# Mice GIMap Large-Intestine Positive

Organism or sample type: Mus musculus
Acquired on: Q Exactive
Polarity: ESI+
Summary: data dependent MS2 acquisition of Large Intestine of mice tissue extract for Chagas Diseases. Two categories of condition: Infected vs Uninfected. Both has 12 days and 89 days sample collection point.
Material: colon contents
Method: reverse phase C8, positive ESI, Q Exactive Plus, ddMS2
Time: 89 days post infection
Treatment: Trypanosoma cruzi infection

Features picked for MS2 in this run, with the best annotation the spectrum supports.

{"SpectrumId": "F1", "PrecursorMz": 398.1554, "PrecursorCharge": "1+", "RtSeconds": 55, "ions": [[56.0499,79,"C3H6N+"],[70.0653,87,"C4H8N+"],[74.0602,195,"C3H8NO+"],[83.0604,75,"C4H7N2+"],[84.0444,103,"C4H6NO+"],[84.0809,104,"C5H10N+"],[93.0449,62,"C5H5N2+"],[110.0713,999,"C5H8N3+"],[126.0549,57,"C6H8NO2+"],[129.0659,99,"C5H9N2O2+"],[136.0758,194,"C8H10NO+"],[147.0588,116],[165.0549,79,"C9H9O3+"],[171.0765,121,"C7H11N2O3+"],[176.0813,71,"C9H10N3O+"],[182.0813,139,"C9H12NO3+"],[189.0870,154,"C7H13N2O4+"],[194.0922,57,"C9H12N3O2+"],[217.0820,279,"C8H13N2O5+ (C9H11NO3 lost)"],[239.1140,56],[267.1089,172],[268.0784,163,"C7H14N3O8+ (C10H10 lost)"]]}
Annotation: Ion C17H24N3O8+, likely [M+H]+ of C17H23N3O8; structure open.
Chance of each structure for C17H23N3O8 [M+H]+: 0.30 Glu-Ser-Tyr, NC(CCC(=O)O)C(=O)NC(CO)C(=O)NC(Cc1ccc(O)cc1)C(=O)O; 0.03 Ser-Glu-Tyr, NC(CO)C(=O)NC(CCC(=O)O)C(=O)NC(Cc1ccc(O)cc1)C(=O)O; 0.67 other

{"SpectrumId": "F2", "PrecursorMz": 159.0917, "PrecursorCharge": "1+", "RtSeconds": 72, "ions": [[55.9347,226],[70.0653,41,"C4H8N+ (C6H3N lost)"],[71.0492,56],[72.9371,71],[74.0601,42],[85.0283,41],[90.9478,47],[95.0855,45],[99.0441,62],[107.9503,42],[113.0596,43],[115.0543,87,"C9H7+ (CH4N2 lost)"],[116.9662,57],[117.0572,93,"C8H7N+•"],[128.9507,180],[130.0652,216,"C9H8N+ (CH3N lost)"],[130.9819,128],[132.0808,830,"C9H10N+ (HCN lost)"],[135.9454,100],[142.0651,155,"C10H8N+ (NH3 lost)"],[146.9615,42],[159.0916,999,"C10H11N2+ precursor"]]}
Annotation: The ion is C10H11N2+.
Chance of each structure for C10H12N2O [M+H-H2O]+: 0.11 2-amino-1-(1H-indol-3-yl)ethanol, NCC(O)c1c[nH]c2ccccc12; 0.89 other

{"SpectrumId": "F3", "PrecursorMz": 295.1763, "PrecursorCharge": "1+", "RtSeconds": 84, "ions": [[55.0546,89,"C4H7+"],[67.0543,80,"C5H7+"],[69.0700,181,"C5H9+"],[70.0652,803,"C4H8N+"],[72.0808,139,"C4H10N+"],[81.0699,114,"C6H9+"],[84.0444,71,"C4H6NO+"],[84.0808,279,"C5H10N+"],[86.0964,999,"C5H12N+"],[93.0699,59,"C7H9+"],[95.0855,102,"C7H11+"],[107.0491,433,"C7H7O+ (C7H16N4O2 lost)"],[112.0869,151,"C5H10N3+ (C9H13NO3 lost)"],[113.0709,151,"C5H9N2O+ (C9H14N2O2 lost)"],[120.0808,242,"C8H10N+ (C6H13N3O3 lost)"],[129.1024,72,"C6H13N2O+ (C8H10N2O2 lost)"],[129.1136,61,"C5H13N4+ (C9H10O3 lost)"],[136.0759,105,"C8H10NO+ (C6H13N3O2 lost)"],[206.1178,86,"C12H16NO2+ (C2H7N3O lost)"],[218.1176,112,"C13H16NO2+ (CH7N3O lost)"],[277.1663,167,"C14H21N4O2+ (H2O lost)"],[295.1764,942,"C14H23N4O3+ precursor"]]}
Annotation: Tentative composition C14H23N4O3+.

{"SpectrumId": "F4", "PrecursorMz": 284.1970, "PrecursorCharge": "1+", "RtSeconds": 104, "ions": [[57.0702,44,"C4H9+"],[69.0701,31,"C5H9+"],[70.0652,51,"C4H8N+"],[84.0809,39,"C5H10N+"],[110.0714,53,"C5H8N3+ (C9H18O3 lost)"],[122.0840,51,"C7H10N2+•"],[147.0915,88,"C9H11N2+ (C5H15NO3 lost)"],[148.0997,44,"C9H12N2+•"],[152.0569,84],[161.1074,34],[176.0950,32],[177.1387,133,"C11H17N2+ (C3H9NO3 lost)"],[189.1387,145,"C12H17N2+ (C2H9NO3 lost)"],[194.1649,52,"C11H20N3+ (C3H6O3 lost)"],[203.1544,62,"C13H19N2+ (CH7NO3 lost)"],[218.1652,31,"C13H20N3+ (CH6O3 lost)"],[230.1655,88,"C14H20N3+ (3 H2O lost)"],[231.1492,129,"C14H19N2O+ (2 H2O + NH3 lost)"],[248.1762,48,"C14H22N3O+ (2 H2O lost)"],[249.1595,80,"C14H21N2O2+ (H2O + NH3 lost)"],[267.1705,165,"C14H23N2O3+ (NH3 lost)"],[284.1969,999,"C14H26N3O3+ precursor"]]}
Annotation: Tentative composition C14H26N3O3+.

{"SpectrumId": "F5", "PrecursorMz": 225.1234, "PrecursorCharge": "1+", "RtSeconds": 111, "ions": [[55.0545,252,"C4H7+ (C7H10N2O3 lost)"],[67.0544,297,"C5H7+ (C6H10N2O3 lost)"],[69.0700,214,"C5H9+ (C6H8N2O3 lost)"],[70.0652,238,"C4H8N+ (C7H9NO3 lost)"],[71.0493,241,"C4H7O+ (C7H10N2O2 lost)"],[81.0700,399,"C6H9+ (C5H8N2O3 lost)"],[84.0443,232,"C4H6NO+ (C7H11NO2 lost)"],[84.0808,711,"C5H10N+ (C6H7NO3 lost)"],[86.0964,346,"C5H12N+ (C6H5NO3 lost)"],[95.0855,416,"C7H11+ (C4H6N2O3 lost)"],[107.0491,415,"C7H7O+ (C4H10N2O2 lost)"],[116.9660,212],[120.0808,241,"C8H10N+ (C3H7NO3 lost)"],[134.0966,726,"C9H12N+ (C2H5NO3 lost)"],[155.0106,289],[161.1075,999,"C10H13N2+ (CH2O2 + H2O lost)"],[163.0584,300],[196.9039,271],[197.1286,288,"C10H17N2O2+ (CO lost)"],[207.1138,746],[213.0239,256],[225.1234,806,"C11H17N2O3+ precursor"]]}
Annotation: The ion is C11H17N2O3+.

{"SpectrumId": "F6", "PrecursorMz": 305.1707, "PrecursorCharge": "1+", "RtSeconds": 123, "ions": [[56.0498,47,"C3H6N+"],[69.0699,35],[70.0652,63,"C4H8N+"],[72.0809,66,"C4H10N+"],[74.0601,56,"C3H8NO+"],[82.0651,125,"C5H8N+"],[84.0807,107,"C5H10N+"],[85.0286,34],[86.0964,156,"C5H12N+"],[100.0757,999,"C5H10NO+"],[113.0597,86,"C6H9O2+ (C7H16N2O4 lost)"],[114.0631,51],[116.0707,68,"C5H10NO2+ (C8H15NO4 lost)"],[128.0705,36],[130.0865,31],[132.1018,73,"C6H14NO2+ (C7H11NO4 lost)"],[146.0812,426,"C6H12NO3+ (C7H13NO3 lost)"],[173.0923,31],[174.0961,31],[259.1653,228,"C12H23N2O4+ (CH2O2 lost)"],[287.1599,60,"C13H23N2O5+ (H2O lost)"],[305.1722,261,"C13H25N2O6+ precursor"]]}
Annotation: Ion C13H25N2O6+, likely [M+H]+ of C13H24N2O6; structure open. Likely class: Carboxylic acids and derivatives.
Chance of each structure for C13H24N2O6 [M+H]+: 0.05 CCC(C)C(NC(=O)C(NC(C)C(=O)O)C(C)O)C(=O)O (in silico); 0.05 CCC(C)C(NC(=O)C(C)NC(C(=O)O)C(C)O)C(=O)O (in silico); 0.90 other

{"SpectrumId": "F7", "PrecursorMz": 195.1604, "PrecursorCharge": "1+", "RtSeconds": 131, "ions": [[70.0652,999,"C4H8N+ (C6H11N3 lost)"],[84.0808,51,"C5H10N+ (C5H9N3 lost)"],[112.0869,408,"C5H10N3+ (C5H9N lost)"],[136.0474,37],[165.0545,33],[195.1608,100,"C10H19N4+ precursor"]]}
Annotation: The ion is C10H19N4+.

{"SpectrumId": "F8", "PrecursorMz": 338.1708, "PrecursorCharge": "1+", "RtSeconds": 134, "ions": [[55.0546,104,"C4H7+"],[56.0497,34],[70.0652,93,"C4H8N+"],[72.0808,999,"C4H10N+"],[74.0600,63,"C3H8NO+"],[84.0444,57,"C4H6NO+"],[84.0807,137,"C5H10N+"],[86.0964,101,"C5H12N+"],[110.0712,33],[119.0491,30],[120.0807,36],[123.0439,38],[129.1021,67,"C6H13N2O+"],[136.0757,321,"C8H10NO+"],[157.0971,117,"C7H13N2O2+ (C9H11NO3 lost)"],[165.0546,128,"C9H9O3+ (C7H15N3O2 lost)"],[182.0811,295,"C9H12NO3+ (C7H12N2O2 lost)"],[193.0970,77,"C10H13N2O2+ (C6H11NO3 lost)"],[239.1024,227,"C11H15N2O4+ (C5H9NO lost)"],[338.1703,99,"C16H24N3O5+ precursor"]]}
Annotation: Ion C16H24N3O5+, likely [M+H]+ of C16H23N3O5; structure open.
Chance of each structure for C16H23N3O5 [M+H]+: 0.47 Val-Gly-Tyr, CC(C)C(N)C(=O)NCC(=O)NC(Cc1ccc(O)cc1)C(=O)O; 0.07 Gly-Val-Tyr, CC(C)C(NC(=O)CN)C(=O)NC(Cc1ccc(O)cc1)C(=O)O; 0.46 other

{"SpectrumId": "F9", "PrecursorMz": 502.3234, "PrecursorCharge": "1+", "RtSeconds": 138, "ions": [[69.0699,47],[70.0652,457,"C4H8N+"],[72.0808,166,"C4H10N+"],[74.0600,31,"C3H8NO+"],[84.0444,148,"C4H6NO+"],[84.0807,375,"C5H10N+"],[86.0964,999,"C5H12N+"],[102.0550,102,"C4H8NO2+"],[110.0712,91,"C5H8N3+"],[116.0704,38,"C5H10NO2+"],[129.1022,185,"C6H13N2O+"],[130.0862,203,"C6H12NO2+"],[147.1127,206,"C6H15N2O2+"],[197.1285,37],[203.1025,40,"C8H15N2O4+"],[215.1389,180,"C10H19N2O3+"],[243.1338,121],[260.1968,215,"C12H26N3O3+"],[502.3244,504,"C23H44N5O7+ precursor"]]}
Annotation: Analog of isoleucylisoleucyllysine (CCC(C)C(N)C(=O)NC(C(=O)NC(CCCCN)C(=O)O)C(C)CC); mass difference +129.0426, +C5H7NO3. Formula C23H43N5O7, [M+H]+. The formula is firmer than the structure.

{"SpectrumId": "F10", "PrecursorMz": 472.2404, "PrecursorCharge": "1+", "RtSeconds": 140, "ions": [[70.0652,999,"C4H8N+"],[72.0808,132,"C4H10N+"],[84.0444,45,"C4H6NO+"],[84.0808,60,"C5H10N+"],[86.0964,192,"C5H12N+"],[110.0713,33],[127.0865,44,"C6H11N2O+"],[155.0814,74,"C7H11N2O2+"],[173.0921,44,"C7H13N2O3+"],[201.1235,51,"C9H17N2O3+"],[229.1546,39],[244.1292,379,"C10H18N3O4+"],[341.1455,30]]}
Annotation: Ion C20H34N5O8+, likely [M+H]+ of C20H33N5O8; structure open.

{"SpectrumId": "F11", "PrecursorMz": 557.3295, "PrecursorCharge": "1+", "RtSeconds": 141, "ions": [[70.0652,999,"C4H8N+"],[72.0808,447,"C4H10N+"],[74.0601,50,"C3H8NO+"],[84.0444,51,"C4H6NO+"],[84.0808,74,"C5H10N+"],[86.0964,184,"C5H12N+"],[100.0757,79,"C5H10NO+"],[110.0712,46,"C5H8N3+"],[129.1022,42,"C6H13N2O+"],[130.0500,49,"C5H8NO3+"],[143.1179,398,"C7H15N2O+"],[145.0971,34],[171.1127,260,"C8H15N2O2+"],[173.0921,61,"C7H13N2O3+"],[181.0971,35],[215.1390,645,"C10H19N2O3+"],[242.1497,69,"C11H20N3O3+"],[298.1760,44,"C14H24N3O4+"],[316.1867,52,"C14H26N3O5+"],[325.1870,33],[343.1974,192,"C15H27N4O5+"],[539.3192,50,"C25H43N6O7+ (H2O lost)"]]}
Annotation: Ion C25H45N6O8+, likely [M+H]+ of C25H44N6O8; structure open.

{"SpectrumId": "F12", "PrecursorMz": 552.2672, "PrecursorCharge": "1+", "RtSeconds": 141, "ions": [[70.0652,999,"C4H8N+"],[72.0808,83,"C4H10N+"],[74.0600,81,"C3H8NO+"],[84.0444,54,"C4H6NO+"],[84.0808,38],[86.0964,86,"C5H12N+"],[87.0553,36],[110.0713,68,"C5H8N3+"],[120.0663,31],[120.0807,139,"C8H10N+"],[144.0807,37],[162.0912,33],[171.1127,135,"C8H15N2O2+"],[185.0919,45,"C8H13N2O3+"],[199.1077,138,"C9H15N2O3+"],[203.1026,36],[207.1127,97,"C11H15N2O2+"],[221.1133,44,"C8H17N2O5+"],[282.1447,53,"C13H20N3O4+"],[300.1552,75,"C13H22N3O5+"],[318.1657,395,"C13H24N3O6+"]]}
Annotation: Ion C25H38N5O9+, likely [M+H]+ of C25H37N5O9; structure open. Likely class: Polypeptides.
Chance of each structure for C25H37N5O9 [M+H]+: 0.19 CC(O)C(NC(=O)C(NC(=O)C1CCCN1C(=O)C(Cc1ccccc1)NC(=O)C(N)CO)C(C)O)C(=O)O (in silico); 0.81 other
